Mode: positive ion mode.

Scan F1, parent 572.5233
298.273;999[C18H36NO2+] 60.045;967[C2H6NO+] 554.514;842[C34H68NO4+] 316.284;812[C18H38NO3+] 280.263;558[C18H34NO+] 316.240;455 334.251;246 251.236;201[C17H31O+] 457.231;170 90.055;158[C3H8NO2+] 184.073;150 95.085;135[C7H11+] 120.966;132 536.504;130[C34H66NO3+] 164.008;128 529.183;128 334.292;112 500.275;106 102.055;93[C4H8NO2+] 81.070;93[C6H9+] 250.252;91[C17H32N+] 132.101;85[C6H14NO2+] 97.101;83[C7H13+] 83.085;81[C6H11+] 57.070;80[C4H9+] 409.224;69 72.045;65[C3H6NO+] 375.278;62
-> Likely formula C34H69NO5 ([M+H]+, ion C34H70NO5+). RT 932 s.

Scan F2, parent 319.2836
89.060;999 151.096;323[C6H15O4+] 71.086;274[C5H11+] 57.070;263[C4H9+] 133.086;208 85.101;164[C6H13+] 107.071;71[C4H11O3+] 95.086;63 99.116;43[C7H15+] 109.101;33 290.717;27 192.181;26 68.975;24 81.070;23 58.995;22
-> C18H38O4, seen as [M+H]+. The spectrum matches Triethylene Glycol Monododecyl Ether, C(CCCCCCCCCC)COCCOCCOCCO (MSI level 2). Chain, branch and double-bond positions are not determined. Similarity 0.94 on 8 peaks. RT 935 s.

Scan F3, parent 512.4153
89.060;999[C4H9O2+] 133.086;645[C6H13O3+] 177.112;285[C8H17O4+] 57.070;241[C4H9+] 71.086;233[C5H11+] 85.101;192[C6H13+] 495.387;178[C26H55O8+] 104.107;173 327.202;107[C14H31O8+] 257.247;102[C16H33O2+] 184.073;101[C9H12O4+•] 73.065;70[C4H9O+] 117.091;57[C6H13O2+] 221.137;54 111.117;50[C8H15+] 99.117;50[C7H15+] 113.133;41[C8H17+] 335.104;37 97.101;35 283.175;34 342.978;33 87.044;33 448.341;32 103.076;31 64.080;27 77.876;26 55.002;26
-> Composition C26H58NO8+; not identified further. Class: Organooxygen compounds. RT 936 s.

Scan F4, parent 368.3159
368.315;999[C22H42NO3+ (precursor)] 60.045;121[C2H6NO+] 326.306;76[C20H40NO2+] 97.101;59[C7H13+] 83.086;57[C6H11+] 291.268;54[C20H35O+] 69.070;39[C5H9+] 350.305;39[C22H40NO2+] 308.294;38[C20H38NO+] 111.117;33[C8H15+] 95.086;25[C7H11+] 57.070;24[C4H9+] 109.101;20[C8H13+] 81.070;20[C6H9+] 114.128;18[C7H16N+] 228.195;17[C13H26NO2+] 125.133;15[C9H17+] 135.117;15[C10H15+] 123.117;13[C9H15+] 273.258;13[C20H33+] 55.055;13[C4H7+] 184.073;11 71.086;11[C5H11+] 67.054;10[C5H7+] 85.101;10[C6H13+] 147.116;10[C11H15+] 133.101;9[C10H13+] 175.148;9[C13H19+]
-> Composition C22H42NO3+; not identified further. RT 947 s.

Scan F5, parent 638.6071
311.294;999[C20H39O2+] 283.263;970[C18H35O2+] 638.608;649[C40H80NO4+ (precursor)] 70.956;35 184.074;24 602.292;21 311.332;21
-> Composition C40H80NO4+; not identified further. RT 957 s.

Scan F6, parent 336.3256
319.299;999[C22H39O+] 336.326;605[C22H42NO+ (precursor)] 301.289;436[C22H37+] 95.085;353[C7H11+] 81.070;318[C6H9+] 109.101;294[C8H13+] 83.085;277[C6H11+] 97.101;228[C7H13+] 69.070;214[C5H9+] 123.117;161[C9H15+] 57.070;150[C4H9+] 111.117;139[C8H15+] 135.117;134[C10H15+] 121.101;133[C9H13+] 67.054;123[C5H7+] 184.073;121 137.133;119[C10H17+] 149.133;92[C11H17+] 147.117;84[C11H15+] 142.123;83[C8H16NO+] 151.148;80[C11H19+] 55.055;77[C4H7+] 161.132;76[C12H17+] 163.148;75[C12H19+] 221.226;73[C16H29+] 114.091;68[C6H12NO+] 189.164;64 107.086;63[C8H11+]
-> Composition C22H42NO+; not identified further. RT 969 s.

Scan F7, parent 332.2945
332.294;999[C22H38NO+ (precursor)] 122.096;798[C8H12N+] 105.070;449[C8H9+] 91.054;45[C7H7+] 240.268;34[C16H34N+] 85.102;23 95.086;21 58.065;21 156.913;21 57.070;21 324.959;20 215.039;20 102.124;19
-> Likely formula C22H37NO ([M+H]+, ion C22H38NO+). Class: Fatty Acyls. RT 969 s.
Structure candidates for C22H37NO [M+H]+, most likely first: phenylethylamide 331, CCCCCCCCCCCCCC(=O)NCCc1ccccc1 (0.30); not listed (0.70)

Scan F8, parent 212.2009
212.201;999[C13H26NO+ (precursor)] 177.164;632[C13H21+] 195.174;435[C13H23O+] 97.101;382[C7H13+] 95.086;300[C7H11+] 121.102;208 114.091;201[C6H12NO+] 135.117;189[C10H15+] 111.117;178[C8H15+] 81.070;176[C6H9+] 97.064;166[C6H9O+] 69.070;158[C5H9+] 83.086;152[C6H11+] 109.101;138[C8H13+] 100.076;132[C5H10NO+] 111.081;119[C7H11O+] 107.086;117[C8H11+] 128.107;91[C7H14NO+] 55.054;85[C4H7+] 85.065;71[C5H9O+] 72.080;70[C4H10N+] 65.929;66 116.081;66 146.940;64 57.070;64[C4H9+]
-> Composition C13H26NO+; not identified further. RT 970 s.

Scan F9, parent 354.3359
97.101;999[C7H13+] 83.085;728[C6H11+] 111.117;592[C8H15+] 319.299;576[C22H39O+] 69.070;472[C5H9+] 354.337;438[C22H44NO2+ (precursor)] 95.086;333[C7H11+] 57.070;325[C4H9+] 81.070;304[C6H9+] 71.086;284[C5H11+] 125.133;249[C9H17+] 301.289;247 109.101;220[C8H13+] 337.310;211[C22H41O2+] 336.326;190 309.315;161 116.071;156[C5H10NO2+] 123.117;154[C9H15+] 55.054;144[C4H7+] 85.101;140[C6H13+] 135.117;130[C10H15+] 121.101;130[C9H13+] 141.127;124[C9H17O+] 147.117;122 149.133;112[C11H17+] 193.159;110[C13H21O+] 179.143;106[C12H19O+] 155.143;99
-> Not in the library, but it fragments like FA 22:1 amide offset by +15.9949 = +O. So [M+H]+ of C22H43NO2. Treat the relationship as a lead only. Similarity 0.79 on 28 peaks. RT 975 s.

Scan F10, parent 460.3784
401.341;999[C27H45O2+] 383.331;490[C27H43O+] 460.378;473[C29H50NO3+ (precursor)] 60.045;64[C2H6NO+] 184.074;63 365.320;63[C27H41+] 329.284;48[C23H37O+] 257.190;44[C18H25O+] 271.206;44[C19H27O+] 419.307;39 217.159;39 229.159;35 97.101;32 175.112;28 325.289;28 203.143;27 57.070;26 109.101;25 81.070;25 83.086;24 253.197;24 111.117;23 159.117;22 85.101;22 355.335;21
-> Composition C29H50NO3+; not identified further. RT 998 s.

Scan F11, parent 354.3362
354.336;999[C22H44NO2+ (precursor)] 60.045;174[C2H6NO+] 312.325;103[C20H42NO+] 81.070;58[C6H9+] 97.101;57[C7H13+] 95.085;55[C7H11+] 123.117;43[C9H15+] 83.085;43[C6H11+] 109.101;33[C8H13+] 184.073;29 67.054;29[C5H7+] 69.070;27[C5H9+] 165.163;25[C12H21+] 349.987;25 322.928;23 122.900;23 332.875;23 233.027;21 272.119;21 71.050;21[C4H7O+]
-> Composition C22H44NO2+; not identified further. RT 1003 s.

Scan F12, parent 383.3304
383.331;999[C27H43O+ (precursor)] 365.320;455[C27H41+] 159.117;155[C12H15+] 257.190;127[C18H25O+] 239.179;114[C18H23+] 271.207;109 95.086;97[C7H11+] 271.240;87 253.194;84[C19H25+] 229.159;83[C16H21O+] 145.101;80[C11H13+] 157.102;61[C12H13+] 81.070;59[C6H9+] 173.133;57[C13H17+] 109.101;52[C8H13+] 57.070;48[C4H9+] 187.148;47[C14H19+] 71.086;46[C5H11+] 133.101;46[C10H13+] 147.117;46[C11H15+] 257.227;45[C19H29+] 119.086;45[C9H11+] 211.148;45[C16H19+] 219.211;43[C16H27+] 83.086;43[C6H11+] 185.133;42[C14H17+] 213.164;41[C16H21+] 184.074;41
-> Composition C27H43O+; not identified further. Class: Steroids and steroid derivatives. RT 1022 s.

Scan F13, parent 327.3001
61.040;999 284.295;654[C18H38NO+] 327.301;198[C19H39N2O2+ (precursor)] 71.086;84[C5H11+] 57.070;80[C4H9+] 95.086;67[C7H11+] 85.101;58[C6H13+] 109.101;56[C8H13+] 286.302;52 97.101;45[C7H13+] 81.070;45[C6H9+] 267.267;32 123.117;27
-> Likely formula C19H38N2O2 ([M+H]+, ion C19H39N2O2+). RT 1024 s.
Structure candidates for C19H38N2O2 [M+H]+, most likely first: N-carbamoyloctadecanamide, CCCCCCCCCCCCCCCCCC(=O)NC(N)=O (0.21); not listed (0.79)

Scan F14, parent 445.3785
428.352;999[C28H46NO2+] 385.346;984[C27H45O+] 367.336;312[C27H43+] 445.379;205[C28H49N2O2+ (precursor)] 427.368;96[C28H47N2O+] 184.073;92 410.340;61 161.134;34 109.101;34 150.187;28
-> Composition C28H49N2O2+; not identified further. Class: Steroids and steroid derivatives. RT 1034 s.

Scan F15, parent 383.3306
383.331;999[C27H43O+ (precursor)] 365.320;466[C27H41+] 95.085;161[C7H11+] 159.117;129[C12H15+] 239.179;109[C18H23+] 184.074;107 257.189;93[C18H25O+] 253.195;90[C19H25+] 145.101;90[C11H13+] 229.160;79[C16H21O+] 109.101;76[C8H13+] 271.242;73[C20H31+] 271.206;70[C19H27O+] 71.086;61[C5H11+] 157.101;59[C12H13+] 199.149;57[C15H19+] 111.117;56[C8H15+] 187.147;55[C14H19+] 83.086;49[C6H11+] 81.070;49[C6H9+] 133.101;47[C10H13+] 121.101;47[C9H13+] 219.212;43[C16H27+] 257.227;43[C19H29+] 116.071;43 173.133;43[C13H17+] 93.071;41[C7H9+] 193.196;40
-> Composition C27H43O+; not identified further. Class: Steroids and steroid derivatives. RT 1054 s.

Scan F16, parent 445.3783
367.336;999[C27H43+] 61.040;989 385.346;800[C27H45O+] 445.379;429[C28H49N2O2+ (precursor)] 184.074;186 95.086;170[C7H11+] 159.117;163[C12H15+] 428.357;136 71.086;118[C5H11+] 241.195;113[C18H25+] 161.132;102[C12H17+] 187.148;89[C14H19+] 236.944;87 81.070;85[C6H9+] 322.687;84 342.413;84 255.211;83[C19H27+] 427.365;81 400.937;79 252.995;78 304.983;75 97.101;74[C7H13+] 146.171;67 149.196;65
-> Likely formula C28H48N2O2 ([M+H]+, ion C28H49N2O2+). Class: Steroids and steroid derivatives. RT 1064 s.

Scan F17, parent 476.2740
433.232;999[C19H39NaO7P+] 476.273;207[C21H44NNaO7P+ (precursor)] 415.222;164[C19H37NaO6P+] 313.273;146[C19H37O3+] 120.966;75 164.008;61[C2H8NNaO4P+] 90.977;51 195.002;36[C3H9NaO6P+] 353.265;27 145.998;24[C2H6NNaO3P+]
-> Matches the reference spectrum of LPE 16:0: C21H44NO7P, ion [M+Na]+. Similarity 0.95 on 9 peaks. RT 1081 s.

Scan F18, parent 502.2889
459.248;999[C21H41NaO7P+] 339.289;335[C21H39O3+] 502.286;249[C23H46NNaO7P+ (precursor)] 164.008;214[C2H8NNaO4P+] 90.977;211 120.966;189 220.935;175 441.237;167[C21H39NaO6P+] 288.922;111 311.126;81 104.107;70 361.273;53 51.027;47 145.998;45[C2H6NNaO3P+] 92.079;42 195.003;33[C3H9NaO6P+] 120.959;27 476.894;23
-> Tentative: LPE 18:1 (C23H46NO7P, [M+Na]+). Double-bond position and branching are not determined. Class: lysophosphatidylethanolamine. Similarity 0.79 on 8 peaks. RT 1081 s.

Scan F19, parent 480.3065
339.289;999[C21H39O3+] 357.208;200 184.074;132[C5H15NO4P+] 375.219;115 62.060;68[C2H8NO+] 339.204;63 104.107;61[C5H14NO+] 380.224;41 308.294;37 398.237;36 86.096;33 265.251;29 95.085;26 69.070;26 83.086;26 113.964;22 275.891;20
-> Composition C23H47NO7P+; not identified further. Class: Glycerophospholipids. RT 1084 s.

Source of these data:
Sample origin: Homo sapiens
Sample: material: vaginal fluid; method: LC-MS/MS positive, data-dependent MS2 setting IE0
Project: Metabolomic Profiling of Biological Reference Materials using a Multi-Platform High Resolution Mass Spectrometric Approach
